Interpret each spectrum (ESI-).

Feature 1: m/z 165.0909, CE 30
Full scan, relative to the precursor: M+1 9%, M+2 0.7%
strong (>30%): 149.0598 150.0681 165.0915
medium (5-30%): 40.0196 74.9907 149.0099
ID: Ion C10H13O2-, likely [M-H]- of C10H14O2; structure open. It comes off at 0.6 min.
Peak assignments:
- 165.0915 = C10H13O2- (precursor)
- 149.0598 = C9H9O2- loss of CH4
Possible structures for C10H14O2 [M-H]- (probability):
- 25% 4-tert-Butylcatechol, CC(C)(C)c1ccc(O)c(O)c1
- 3% Tert-Butylhydroquinone, CC(C)(C)c1cc(O)ccc1O
- 72% none of these

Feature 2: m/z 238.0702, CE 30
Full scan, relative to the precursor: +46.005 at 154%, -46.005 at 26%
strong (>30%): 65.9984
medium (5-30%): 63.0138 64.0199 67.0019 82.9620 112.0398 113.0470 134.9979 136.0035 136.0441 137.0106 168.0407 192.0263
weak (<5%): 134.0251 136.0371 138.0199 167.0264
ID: Best ion formula, uncertain: C11H12NO5-. This ion alone may not settle the call. It comes off at 0.6 min.
Peak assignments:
- 138.0199 = C6H4NO3- loss of C5H8O2
- 134.0251 = C7H4NO2- loss of C4H8O3
- 112.0398 = C5H6NO2- loss of C6H6O3
- 65.9984 = C3NO- loss of C8H12O4
- 64.0199 = C4H2N- loss of C7H10O5

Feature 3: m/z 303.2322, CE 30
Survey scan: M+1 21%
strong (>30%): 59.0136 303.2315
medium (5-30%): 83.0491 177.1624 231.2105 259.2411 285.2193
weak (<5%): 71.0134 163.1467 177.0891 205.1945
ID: Composition C20H31O2-; not identified further. Class: Fatty Acyls. May be an in-source fragment. It comes off at 0.6 min.
Peak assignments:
- 303.2315 = C20H31O2- (precursor)
- 285.2193 = C20H29O- loss of H2O
- 259.2411 = C19H31- loss of CO2
- 231.2105 = C17H27- loss of C3H4O2
- 205.1945 = C15H25- loss of C5H6O2
- 83.0491 = C5H7O-
- 71.0134 = C3H3O2-
- 59.0136 = C2H3O2-

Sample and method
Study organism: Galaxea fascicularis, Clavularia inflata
Acquired on: ABI Sciex 6600 TripleTOF
Time: 72 h
Material: whole coral holobiont
Treatment: control (27 °C)
Method: HILIC, negative mode
Sample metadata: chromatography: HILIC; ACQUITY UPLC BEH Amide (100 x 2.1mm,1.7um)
Data set: Lineage-Specific Thermal Tolerance Mechanisms in Stony and Soft Corals: Insights from Photophysiology and Metabolomics
Accession: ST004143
